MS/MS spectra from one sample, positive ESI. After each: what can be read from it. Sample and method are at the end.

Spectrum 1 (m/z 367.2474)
strong (>30%): 367.2464 [C21H35O5+ (precursor)] 81.0700 [C6H9+] 293.2108 [C18H29O3+ (loss of C3H6O2)] 275.2004 [C18H27O2+ (loss of C3H8O3)] 95.0855 [C7H11+] 279.1490 307.1439 67.0546 [C5H7+] 133.1010 93.0699 [C7H9+] 339.1702 107.0855 [C8H11+] 119.0855 [C9H11+] 109.1012 [C8H13+] 71.0858 [C5H11+] 105.0698 [C8H9+] 121.1011 79.0544 [C6H7+] 91.0542 [C7H7+] 159.1169 [C12H15+] 145.1011 [C11H13+]
medium (5-30%): 99.0804 [C6H11O+] 125.0960 [C8H13O+] 147.1167 69.0702 [C5H9+] 149.0962 [C10H13O+] 97.1012 [C7H13+] 55.0547 [C4H7+]
Which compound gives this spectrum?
Ion formula C21H35O5+; adduct and structure open. (p = 0.99). tR 270 s.

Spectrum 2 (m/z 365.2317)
strong (>30%): 291.1953 [C18H27O3+ (loss of C3H6O2)] 365.2325 [C21H33O5+ (precursor)] 69.0702 [C5H9+] 223.1329 [C13H19O3+ (loss of C8H14O2)]
medium (5-30%): 81.0701 [C6H9+] 273.1849 [C18H25O2+ (loss of C3H8O3)] 93.0699 [C7H9+] 107.0855 [C8H11+] 67.0546 [C5H7+] 347.1835 109.1012 [C8H13+] 133.1011 125.0961 [C8H13O+] 79.0544 [C6H7+] 97.1012 [C7H13+] 95.0855 [C7H11+] 97.0284 [C5H5O2+] 105.0699 [C8H9+] 91.0542 [C7H7+] 119.0855 [C9H11+] 131.0855 [C10H11+] 55.0547 [C4H7+] 247.0941 83.0856 [C6H11+] 121.1012 144.0444 145.1011 [C11H13+] 57.0340 [C3H5O+]
Best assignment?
Ion formula C21H33O5+; adduct and structure open. (p = 0.99). tR 270 s.

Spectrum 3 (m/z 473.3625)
strong (>30%): 179.1430 [C12H19O+] 107.0855 [C8H11+] 161.1324 [C12H17+] 125.0960 [C8H13O+] 177.1273 [C12H17O+] 81.0700 [C6H9+]
medium (5-30%): 285.2211 [C20H29O+ (loss of C10H20O3)] 109.1012 [C8H13+] 135.1167 121.1012 95.0855 [C7H11+] 69.0702 [C5H9+] 99.0804 [C6H11O+] 119.0856 [C9H11+] 149.1324 [C11H17+] 217.1587 [C15H21O+] 175.1480 [C13H19+] 159.1169 [C12H15+] 123.1167 [C9H15+] 303.2315 [C20H31O2+ (loss of C10H18O2)] 133.1011 173.1324 [C13H17+] 455.3558 205.1586 [C14H21O+] 93.0699 [C7H9+] 229.1585 [C16H21O+] 175.1117 [C12H15O+] 187.1479 [C14H19+]
What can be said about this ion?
Likely formula C30H48O4 ([M+H]+, ion C30H49O4+). (p = 0.82). tR 271 s.

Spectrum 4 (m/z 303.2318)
strong (>30%): 303.2318 [C20H31O2+ (precursor)] 69.0702 [C5H9+] 285.2208 [C20H29O+ (loss of H2O)] 177.1273 [C12H17O+ (loss of C8H14O)] 107.0855 [C8H11+ (loss of C12H20O2)] 149.1325 [C11H17+ (loss of C9H14O2)] 121.1011 109.1012 [C8H13+ (loss of C12H18O2)] 217.1587 [C15H21O+ (loss of C5H10O)] 161.1324 [C12H17+ (loss of C8H14O2)] 81.0700 [C6H9+] 229.1587 [C16H21O+ (loss of C4H10O)] 159.1168 [C12H15+ (loss of C8H16O2)] 119.0855 [C9H11+ (loss of C11H20O2)] 95.0855 [C7H11+] 133.1011
medium (5-30%): 93.0699 [C7H9+] 147.1168 135.0804 [C9H11O+ (loss of C11H20O)] 149.0960 [C10H13O+ (loss of C10H18O)] 135.1167 123.0803 [C8H11O+ (loss of C12H20O)] 175.1117 [C12H15O+ (loss of C8H16O)] 201.1637 [C15H21+ (loss of C5H10O2)] 83.0493 [C5H7O+] 285.1510 109.0648 [C7H9O+ (loss of C13H22O)] 173.1325 [C13H17+ (loss of C7H14O2)]
Identity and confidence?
Ion formula C20H31O2+; adduct and structure open. (p = 1.00). tR 272 s.

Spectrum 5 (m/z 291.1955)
strong (>30%): 291.1951 [C18H27O3+ (precursor)] 273.1848 [C18H25O2+ (loss of H2O)] 135.0803 [C9H11O+ (loss of C9H16O2)] 81.0700 [C6H9+]
medium (5-30%): 109.0648 [C7H9O+ (loss of C11H18O2)] 95.0855 [C7H11+ (loss of C11H16O3)] 107.0855 [C8H11+ (loss of C10H16O3)] 93.0699 [C7H9+ (loss of C11H18O3)] 119.0855 [C9H11+ (loss of C9H16O3)] 79.0544 [C6H7+] 149.0961 [C10H13O+ (loss of C8H14O2)] 131.0854 [C10H11+ (loss of C8H16O3)] 145.1011 [C11H13+ (loss of C7H14O3)] 105.0700 [C8H9+ (loss of C10H18O3)] 67.0546 [C5H7+] 91.0542 [C7H7+] 133.1011 123.0804 [C8H11O+ (loss of C10H16O2)] 121.1011 161.0961 [C11H13O+ (loss of C7H14O2)] 147.0803 [C10H11O+ (loss of C8H16O2)] 109.1011 [C8H13+ (loss of C10H14O3)] 95.0491 [C6H7O+ (loss of C12H20O2)] 117.0699 [C9H9+ (loss of C9H18O3)] 163.1117 [C11H15O+ (loss of C7H12O2)] 121.0647 [C8H9O+ (loss of C10H18O2)] 69.0702 [C5H9+] 107.0492 [C7H7O+ (loss of C11H20O2)]
Which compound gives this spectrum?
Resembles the [M+H-2H2O]+ spectrum of FA 18:2;O3 (m/z 293.2111); the precursor differs by -H2. That gives C18H27O3+. The link is tentative. May be an in-source fragment of scan 2. tR 272 s.

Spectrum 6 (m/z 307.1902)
strong (>30%): 307.1892 [C18H27O4+ (precursor)] 289.1796 [C18H25O3+ (loss of H2O)] 81.0700 [C6H9+] 177.0909 [C11H13O2+ (loss of C7H14O2)] 205.1221 95.0855 [C7H11+] 95.0491 [C6H7O+] 121.0648 [C8H9O+ (loss of C10H18O3)] 109.1011 [C8H13+ (loss of C10H14O4)] 107.0855 [C8H11+]
medium (5-30%): 93.0699 [C7H9+] 69.0702 [C5H9+] 261.1848 119.0854 [C9H11+ (loss of C9H16O4)] 67.0546 [C5H7+] 107.0491 [C7H7O+] 105.0698 [C8H9+] 135.0803 [C9H11O+ (loss of C9H16O3)] 275.2001 121.1011 133.1011 79.0544 [C6H7+] 137.0959 [C9H13O+ (loss of C9H14O3)] 83.0856 [C6H11+] 125.0960 [C8H13O+ (loss of C10H14O3)] 97.0648 [C6H9O+] 91.0542 [C7H7+] 55.0547 [C4H7+]
What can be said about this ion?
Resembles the [M+H-H2O]+ spectrum of FA 18:3;O2 (m/z 293.2111); the precursor differs by +O -H2. That gives C18H27O4+. Probably CH2 oxidized to a carbonyl; the site is not known. The scaffold is a hypothesis. tR 272 s.

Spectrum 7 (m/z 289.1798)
strong (>30%): 289.1795 [C18H25O3+ (precursor)]
medium (5-30%): 231.1379 [C15H19O2+ (loss of C3H6O)] 119.0855 [C9H11+ (loss of C9H14O3)] 147.0803 [C10H11O+ (loss of C8H14O2)] 83.0857 [C6H11+] 81.0700 [C6H9+] 135.0803 [C9H11O+ (loss of C9H14O2)] 93.0699 [C7H9+ (loss of C11H16O3)] 271.1691 [C18H23O2+ (loss of H2O)] 105.0698 [C8H9+ (loss of C10H16O3)] 159.0804 [C11H11O+ (loss of C7H14O2)] 107.0855 [C8H11+ (loss of C10H14O3)] 95.0855 [C7H11+ (loss of C11H14O3)] 133.1011 91.0542 [C7H7+ (loss of C11H18O3)] 173.0962 [C12H13O+ (loss of C6H12O2)] 145.1011 [C11H13+ (loss of C7H12O3)] 247.1689 [C16H23O2+ (loss of C2H2O)] 161.0961 [C11H13O+ (loss of C7H12O2)] 147.1166 191.1064 [C12H15O2+ (loss of C6H10O)] 55.0548 [C4H7+] 121.0648 [C8H9O+ (loss of C10H16O2)] 121.1012 131.0854 [C10H11+ (loss of C8H14O3)] 159.1167 [C12H15+ (loss of C6H10O3)] 67.0546 [C5H7+] 109.1011 [C8H13+ (loss of C10H12O3)]
Best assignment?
Ion formula C18H25O3+; adduct and structure open. (p = 1.00) May be an in-source fragment of scan 6. tR 273 s.

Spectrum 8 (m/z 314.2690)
strong (>30%): 60.0448 [C2H6NO+] 314.2687 [C18H36NO3+ (precursor)]
medium (5-30%): 296.2583 [C18H34NO2+ (loss of H2O)] 72.0447 278.2476 81.0700 [C6H9+] 95.0855 [C7H11+] 93.0698 [C7H9+] 67.0545 [C5H7+] 121.1011 107.0855 [C8H11+] 79.0544 [C6H7+] 69.0702 [C5H9+] 109.1011 [C8H13+] 90.0549 131.0855
weak (<5%): 105.0698 83.0856 [C6H11+] 135.1166 260.2371 86.0601 117.0698 91.0542 119.0854 123.1167 [C9H15+ (loss of C9H21NO3)] 248.2372 97.1012 [C7H13+] 56.0500
Identity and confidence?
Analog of 3-hydroxyhexadecanoyl glycine (CCCCCCCCCCCCCC(O)CC(=O)NCC(=O)O); mass difference -15.9949, -O. Ion C18H36NO3+, neutral C18H35NO3. The link is tentative. tR 275 s.

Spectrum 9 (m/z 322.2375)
strong (>30%): 322.2377 [C19H32NO3+ (precursor)]
medium (5-30%): 290.2112 [C18H28NO2+ (loss of CH4O)] 86.0601 [C4H8NO+]
weak (<5%): 262.2157 [C17H28NO+ (loss of C2H4O2)] 58.0655 [C3H8N+] 214.1432 [C11H20NO3+ (loss of C8H12)] 95.0857 [C7H11+] 304.2282 136.0753 [C8H10NO+ (loss of C11H22O2)] 222.1844 [C14H24NO+ (loss of C5H8O2)] 81.0701 [C6H9+] 179.1304 93.0700 [C7H9+] 290.1854 121.1010 122.0601 119.0855 304.1928 151.1117 165.0909 109.1011 107.0856
Annotation?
Ion formula C19H32NO3+; adduct and structure open. (p = 0.97). tR 275 s.
Structure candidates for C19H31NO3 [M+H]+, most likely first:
- methyl 12-(4-hydroxyanilino)dodecanoate, COC(=O)CCCCCCCCCCCNc1ccc(O)cc1 0.15
- methyl 12-(5-hydroxy-6-methyl-2-pyridinyl)dodecanoate, COC(=O)CCCCCCCCCCCc1ccc(O)c(C)n1 0.03
- 13-O-methylviriditin, CCCCC(C=C(C)C=CC=CC(=O)N1CCCC1CO)OC 0.03
- none of these 0.79

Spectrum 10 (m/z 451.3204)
strong (>30%): 201.1636 [C15H21+] 405.3153 [C29H41O+ (loss of CH2O2)] 187.1481 [C14H19+] 119.0855 [C9H11+] 199.1479 [C15H19+] 107.0855 [C8H11+] 145.1010 [C11H13+] 95.0855 [C7H11+] 451.3221 [C30H43O3+ (precursor)] 121.1011 173.1324 [C13H17+] 159.1168 [C12H15+] 109.1012 [C8H13+] 213.1637 [C16H21+] 133.1011 175.1479 [C13H19+] 161.1324 [C12H17+] 147.1168 105.0699 [C8H9+] 81.0700 [C6H9+] 93.0699 [C7H9+] 135.1168 171.1168 [C13H15+] 123.1167 [C9H15+] 185.1323 [C14H17+] 205.1584 [C14H21O+] 131.0854 [C10H11+]
medium (5-30%): 189.1636 [C14H21+]
Which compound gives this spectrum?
Ion formula C30H43O3+; adduct and structure open. Class: Prenol lipids. (p = 1.00). tR 276 s.

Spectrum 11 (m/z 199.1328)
strong (>30%): 121.0647 [C8H9O+ (loss of C3H10O2)] 93.0699 [C7H9+ (loss of C4H10O3)]
medium (5-30%): 157.1012 158.1539 153.0910 [C9H13O2+ (loss of C2H6O)] 167.0702 143.0855 171.1167 139.0752 [C8H11O2+ (loss of C3H8O)] 149.0596 105.0699 [C8H9+ (loss of C3H10O3)] 125.0960 [C8H13O+ (loss of C3H6O2)]
weak (<5%): 185.0808 91.0542 [C7H7+ (loss of C4H12O3)] 119.0855 [C9H11+ (loss of C2H8O3)] 95.0855 [C7H11+ (loss of C4H8O3)] 184.1246 107.0855 129.0696 131.0855 102.0912 123.0804 69.0702 121.1006 142.0777 79.0543 111.0440 156.0934
What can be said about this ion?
Ion formula C11H19O3+; adduct and structure open. (p = 0.92). tR 277 s.

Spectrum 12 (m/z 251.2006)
strong (>30%): 81.0700 [C6H9+ (loss of C10H18O2)] 95.0855 [C7H11+ (loss of C9H16O2)] 67.0546 [C5H7+ (loss of C11H20O2)] 251.2001 [C16H27O2+ (precursor)] 121.1011 93.0699 [C7H9+ (loss of C9H18O2)] 107.0855 [C8H11+ (loss of C8H16O2)] 109.1012 [C8H13+ (loss of C8H14O2)] 135.1167 149.0961 [C10H13O+ (loss of C6H14O)]
medium (5-30%): 123.1167 [C9H15+ (loss of C7H12O2)] 131.0855 [C10H11+ (loss of C6H16O2)] 163.1116 [C11H15O+ (loss of C5H12O)] 79.0544 [C6H7+ (loss of C10H20O2)] 109.0648 [C7H9O+ (loss of C9H18O)] 145.1011 119.0855 [C9H11+ (loss of C7H16O2)] 191.1794 [C14H23+ (loss of C2H4O2)] 149.1325 [C11H17+ (loss of C5H10O2)] 175.1117 147.1167 233.1897 [C16H25O+ (loss of H2O)] 95.0491 [C6H7O+ (loss of C10H20O)] 233.1542 137.1324 [C10H17+ (loss of C6H10O2)] 135.0803 [C9H11O+ (loss of C7H16O)] 159.1168 105.0698 [C8H9+ (loss of C8H18O2)]
What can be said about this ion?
Ion formula C16H27O2+; adduct and structure open. Class: Fatty Acyls. (p = 1.00). tR 279 s.

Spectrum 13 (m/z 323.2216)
strong (>30%): 305.2112 [C19H29O3+ (loss of H2O)] 273.1848 95.0855 [C7H11+] 323.2212 [C19H31O4+ (precursor)] 121.1012 81.0700 [C6H9+] 291.1952 107.0855 [C8H11+] 93.0699 [C7H9+] 119.0855 [C9H11+] 145.1012 [C11H13+ (loss of C8H18O4)] 125.0961 [C8H13O+ (loss of C11H18O3)] 105.0699 [C8H9+]
medium (5-30%): 109.1012 [C8H13+] 79.0544 [C6H7+] 131.0854 [C10H11+ (loss of C9H20O4)] 123.0804 [C8H11O+] 67.0546 [C5H7+] 133.1010 97.1012 [C7H13+] 161.0961 [C11H13O+ (loss of C8H18O3)] 135.0804 [C9H11O+ (loss of C10H20O3)] 111.0804 [C7H11O+] 149.0961 [C10H13O+ (loss of C9H18O3)] 147.0804 [C10H11O+ (loss of C9H20O3)] 83.0856 [C6H11+] 135.1167 157.1011 [C12H13+ (loss of C7H18O4)]
What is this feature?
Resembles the [M+H-H2O]+ spectrum of FA 18:3;O2 (m/z 293.2111); the precursor differs by +CH2O. That gives C19H31O4+. The scaffold is a hypothesis. tR 281 s.

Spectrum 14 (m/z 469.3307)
strong (>30%): 107.0854 [C8H11+] 95.0855 [C7H11+] 109.1012 [C8H13+] 121.1011 119.0855 [C9H11+] 133.1011 187.1483 [C14H19+] 201.1638 [C15H21+] 189.1274 [C13H17O+] 81.0700 [C6H9+] 173.1324 [C13H17+] 145.1009 [C11H13+] 185.1324 [C14H17+] 159.1167 [C12H15+] 147.1167 93.0700 [C7H9+] 123.1166 [C9H15+] 175.1478 [C13H19+] 161.1325 [C12H17+] 135.1168 105.0699 [C8H9+] 189.1635 [C14H21+] 199.1479 [C15H19+] 131.0852 [C10H11+] 213.1636 [C16H21+] 135.0802 [C9H11O+] 405.3146 [C29H41O+ (loss of CH2O2 + H2O)] 69.0702 [C5H9+]
What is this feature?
Ion formula C30H45O4+; adduct and structure open. Class: Prenol lipids. (p = 1.00). tR 282 s.

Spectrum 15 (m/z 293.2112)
strong (>30%): 293.2108 [C18H29O3+ (precursor)] 151.1117 [C10H15O+ (loss of C8H14O2)] 95.0855 [C7H11+ (loss of C11H18O3)] 95.0491 [C6H7O+ (loss of C12H22O2)]
medium (5-30%): 81.0700 [C6H9+] 275.2004 [C18H27O2+ (loss of H2O)] 109.1011 [C8H13+ (loss of C10H16O3)] 93.0699 [C7H9+] 84.0808 107.0854 [C8H11+ (loss of C10H18O3)] 71.0858 [C5H11+] 99.0804 [C6H11O+ (loss of C12H18O2)] 67.0546 [C5H7+] 177.1273 [C12H17O+ (loss of C6H12O2)] 121.1010 163.1117 [C11H15O+ (loss of C7H14O2)] 83.0856 [C6H11+] 69.0702 [C5H9+] 119.0855 [C9H11+ (loss of C9H18O3)] 165.1272 [C11H17O+ (loss of C7H12O2)] 133.1012 137.0959 [C9H13O+ (loss of C9H16O2)] 149.0961 [C10H13O+ (loss of C8H16O2)] 123.1167 [C9H15+ (loss of C9H14O3)] 79.0544 [C6H7+] 105.0699 [C8H9+ (loss of C10H20O3)] 159.1169 [C12H15+ (loss of C6H14O3)] 91.0542 [C7H7+]
What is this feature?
Level 4: C18H29O3+. tR 282 s.

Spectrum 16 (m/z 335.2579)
strong (>30%): 81.0700 [C6H9+] 95.0855 [C7H11+] 335.2583 [C21H35O3+ (precursor)] 67.0546 [C5H7+] 93.0699 [C7H9+] 109.1011 [C8H13+] 121.1011 107.0855 [C8H11+] 79.0544 [C6H7+]
medium (5-30%): 135.1167 57.0340 [C3H5O+] 243.2107 [C18H27+ (loss of C3H8O3)] 131.0855 [C10H11+] 105.0698 [C8H9+] 69.0702 [C5H9+] 261.2212 [C18H29O+ (loss of C3H6O2)] 119.0855 [C9H11+] 91.0542 [C7H7+] 145.1010 [C11H13+ (loss of C10H22O3)] 123.1167 [C9H15+] 133.1010 149.1325 [C11H17+ (loss of C10H18O3)] 159.1167 [C12H15+ (loss of C9H20O3)] 173.1324 [C13H17+ (loss of C8H18O3)] 147.1167 83.0856 [C6H11+] 163.1480 [C12H19+ (loss of C9H16O3)] 55.0547 [C4H7+]
What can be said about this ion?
Ion formula C21H35O3+; adduct and structure open. (p = 1.00). tR 282 s.

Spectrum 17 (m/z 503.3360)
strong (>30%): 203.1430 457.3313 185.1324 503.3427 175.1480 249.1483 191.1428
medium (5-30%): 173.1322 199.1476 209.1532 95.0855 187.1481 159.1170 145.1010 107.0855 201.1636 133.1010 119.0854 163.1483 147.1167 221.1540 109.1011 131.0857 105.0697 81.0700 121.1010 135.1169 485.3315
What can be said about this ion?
Unassigned. tR 283 s.

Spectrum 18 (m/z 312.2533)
strong (>30%): 60.0448 [C2H6NO+]
medium (5-30%): 294.2427 [C18H32NO2+ (loss of H2O)] 95.0491 [C6H7O+] 112.0757 [C6H10NO+] 82.0653 [C5H8N+] 167.1429 [C11H19O+ (loss of C7H15NO2)] 83.0856 [C6H11+] 276.2319 [C18H30NO+ (loss of 2 H2O)] 312.2529 [C18H34NO3+ (precursor)] 93.0699 [C7H9+] 81.0700 [C6H9+] 67.0546 [C5H7+] 94.0651 [C6H8N+] 95.0855 [C7H11+] 69.0702 [C5H9+] 55.0183 [C3H3O+] 111.0804 [C7H11O+] 294.2134
weak (<5%): 119.0855 [C9H11+ (loss of C9H23NO3)] 55.0547 [C4H7+] 71.0858 [C5H11+] 109.1012 [C8H13+] 110.0600 [C6H8NO+] 97.1012 91.0542 107.0855 79.0544 105.0699
Identity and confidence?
Ion formula C18H34NO3+; adduct and structure open. (p = 0.98). tR 284 s.

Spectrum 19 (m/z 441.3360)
strong (>30%): 283.1692 [C19H23O2+ (loss of C10H22O)] 423.3273 95.0855 [C7H11+] 301.1796 [C19H25O3+ (loss of C10H20)] 441.3363 [C29H45O3+ (precursor)] 269.1539 [C18H21O2+ (loss of C11H24O)] 81.0700 [C6H9+] 109.1011 [C8H13+] 69.0702 [C5H9+] 83.0856 [C6H11+]
medium (5-30%): 107.0854 [C8H11+] 197.1323 [C15H17+] 123.1167 [C9H15+] 137.1324 [C10H17+] 255.1743 [C18H23O+ (loss of C11H22O2)] 121.1011 395.3318 [C28H43O+ (loss of CH2O2)] 93.0698 [C7H9+] 145.1010 [C11H13+] 97.1012 [C7H13+] 265.1587 133.1011 57.0703 [C4H9+] 119.0854 [C9H11+] 71.0858 [C5H11+] 173.0960 [C12H13O+] 147.1167 159.1166 [C12H15+]
What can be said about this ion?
Ion formula C29H45O3+; adduct and structure open. (p = 1.00). tR 285 s.

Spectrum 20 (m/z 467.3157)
strong (>30%): 467.3220 95.0855 [C7H11+] 421.3098 [C29H41O2+ (loss of CH2O2)] 119.0856 [C9H11+] 449.3053 [C30H41O3+ (loss of H2O)] 145.1010 [C11H13+] 175.1483 [C13H19+] 107.0854 [C8H11+] 109.1013 [C8H13+] 121.1012 187.1485 [C14H19+] 159.1170 [C12H15+] 173.1326 [C13H17+] 133.1010 81.0700 [C6H9+] 135.1167 201.1636 [C15H21+] 171.1167 [C13H15+] 93.0698 [C7H9+] 403.2989 [C29H39O+ (loss of CH2O2 + H2O)] 185.1321 [C14H17+] 105.0698 [C8H9+] 147.1170 161.1322 [C12H17+] 157.1014 [C12H13+]
medium (5-30%): 215.1425 [C15H19O+] 131.0853 [C10H11+] 199.1482 [C15H19+]
Identity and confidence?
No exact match. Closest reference: Asiatic Acid, CC1CCC2(C(=O)O)CCC3(C)C(=CCC4C5(C)CC(O)C(O)C(C)(CO)C5CCC43C)C2C1C ([M+H-H2O]+ 471.3469), shifted by -4.0313 (-H4). Ion formula C30H43O4+. The formula is firmer than the structure. tR 286 s.

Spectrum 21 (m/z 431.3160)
strong (>30%): 153.0909 [C9H13O2+] 136.0617
medium (5-30%): 385.3109 [C26H41O2+ (loss of CH2O2)] 81.0700 [C6H9+] 69.0338 [C4H5O+] 161.1325 [C12H17+] 333.2420 [C21H33O3+ (loss of C6H10O)] 107.0854 [C8H11+] 95.0856 [C7H11+] 93.0699 [C7H9+] 259.2056 [C18H27O+ (loss of C9H16O3)] 109.1012 [C8H13+] 133.1010 241.1951 [C18H25+ (loss of C9H18O4)] 119.0854 [C9H11+] 109.0648 [C7H9O+] 135.1167 121.1009 147.1166 413.3058 [C27H41O3+ (loss of H2O)] 98.9840 69.0701 [C5H9+] 149.1326 [C11H17+] 179.1064 [C11H15O2+] 175.1480 [C13H19+] 159.1168 [C12H15+] 105.0699 [C8H9+] 67.0545 [C5H7+]
Best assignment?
Ion formula C27H43O4+; adduct and structure open. (p = 0.93). tR 286 s.

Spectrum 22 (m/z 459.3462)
strong (>30%): 137.1324 [C10H17+] 95.0855 [C7H11+]
medium (5-30%): 81.0700 [C6H9+] 155.1429 [C10H19O+] 109.1011 [C8H13+] 121.1011 107.0854 [C8H11+] 69.0702 [C5H9+] 93.0699 [C7H9+] 147.1167 123.1167 [C9H15+] 136.0618 83.0856 [C6H11+] 339.2319 133.1008 119.0855 [C9H11+] 145.1010 [C11H13+] 135.1167 97.1012 [C7H13+] 159.1170 [C12H15+] 459.3472 [C29H47O4+ (precursor)] 105.0698 [C8H9+] 423.3322 161.1322 [C12H17+] 149.0962 [C10H13O+] 131.0853 [C10H11+] 67.0545 [C5H7+] 123.0805 [C8H11O+]
Best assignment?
Ion formula C29H47O4+; adduct and structure open. (p = 0.99). tR 287 s.

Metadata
Source given for the study: environmental samples
Acquired on: Q Exactive
Method: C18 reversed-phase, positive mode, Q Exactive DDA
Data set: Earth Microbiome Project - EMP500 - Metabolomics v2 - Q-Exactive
